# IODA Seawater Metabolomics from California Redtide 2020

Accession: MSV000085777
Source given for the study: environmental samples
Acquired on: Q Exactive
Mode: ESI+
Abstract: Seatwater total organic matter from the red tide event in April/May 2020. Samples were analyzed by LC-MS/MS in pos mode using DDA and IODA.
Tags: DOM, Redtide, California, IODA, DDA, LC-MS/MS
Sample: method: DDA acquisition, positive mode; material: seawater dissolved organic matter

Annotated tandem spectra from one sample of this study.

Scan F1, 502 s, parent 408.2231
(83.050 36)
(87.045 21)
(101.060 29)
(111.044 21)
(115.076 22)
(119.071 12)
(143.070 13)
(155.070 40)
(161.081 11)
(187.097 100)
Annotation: Likely formula C18H30O9 ([M+NH4]+, ion C18H34NO9+).
Structure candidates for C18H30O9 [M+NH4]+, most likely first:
16% COC(=O)CCCCC(=O)OCCOCCOC(=O)CCCCC(=O)OC (in silico)
5% CCCC(C(=O)OC)C(=O)OCCOCCOC(=O)C(CCC)C(=O)OC
5% COC(=O)C(C(=O)OCCOCCOC(=O)C(C(=O)OC)C(C)C)C(C)C
74% none of these
Peak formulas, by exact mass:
83.050 C5H7O+
87.045 C4H7O2+
101.060 C5H9O2+
111.044 C6H7O2+
115.076 C6H11O2+
119.071 C5H11O3+
143.070 C7H11O3+
155.070 C8H11O3+
161.081 C7H13O4+
187.097 C9H15O4+

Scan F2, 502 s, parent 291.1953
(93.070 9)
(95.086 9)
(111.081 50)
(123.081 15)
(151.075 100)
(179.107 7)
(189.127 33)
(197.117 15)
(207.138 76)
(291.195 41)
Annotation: Composition C18H27O3+; not identified further.
Peak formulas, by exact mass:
93.070 C7H9+
95.086 C7H11+
111.081 C7H11O+
123.081 C8H11O+
151.075 C9H11O2+
179.107 C11H15O2+
189.127 C13H17O+
197.117 C11H17O3+ (C7H10 lost)
207.138 C13H19O2+ (C5H8O lost)
291.195 precursor

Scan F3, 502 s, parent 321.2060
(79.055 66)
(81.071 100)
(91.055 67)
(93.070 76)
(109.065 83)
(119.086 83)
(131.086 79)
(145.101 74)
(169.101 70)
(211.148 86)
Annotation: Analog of Hydrocortisone (CC12CCC(=O)C=C1CCC1C2C(O)CC2(C)C1CCC2(O)C(=O)CO); mass difference -42.0106, -C2H2O. Formula C19H28O4, [M+H]+. The link is tentative.
Peak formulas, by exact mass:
79.055 C6H7+
81.071 C6H9+
91.055 C7H7+
93.070 C7H9+
109.065 C7H9O+
119.086 C9H11+
131.086 C10H11+
145.101 C11H13+
169.101 C13H13+
211.148 C16H19+

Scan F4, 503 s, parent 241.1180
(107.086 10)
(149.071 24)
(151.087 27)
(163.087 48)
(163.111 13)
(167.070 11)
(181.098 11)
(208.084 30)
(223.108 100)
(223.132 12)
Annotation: Likely formula C11H16N2O4 ([M+H]+, ion C11H17N2O4+).
Peak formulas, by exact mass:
107.086 C8H11+
149.071 C8H9N2O+ (C3H8O3 lost)
151.087 C8H11N2O+ (C3H6O3 lost)
163.087 C9H11N2O+ (C2H6O3 lost)
167.070 C9H11O3+ (C2H6N2O lost)
181.098 C9H13N2O2+ (C2H4O2 lost)
208.084 C10H12N2O3+•
223.108 C11H15N2O3+ (H2O lost)

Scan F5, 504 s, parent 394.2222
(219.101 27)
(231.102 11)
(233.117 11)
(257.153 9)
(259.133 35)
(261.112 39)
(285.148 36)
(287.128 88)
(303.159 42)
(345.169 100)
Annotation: Likely formula C21H28O6 ([M+NH4]+, ion C21H32NO6+).
Peak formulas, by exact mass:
219.101 C13H15O3+
231.102 C14H15O3+
233.117 C14H17O3+
257.153 C17H21O2+
259.133 C16H19O3+
261.112 C15H17O4+
285.148 C18H21O3+
303.159 C18H23O4+ (C3H9NO2 lost)
345.169 C20H25O5+ (CH7NO lost)
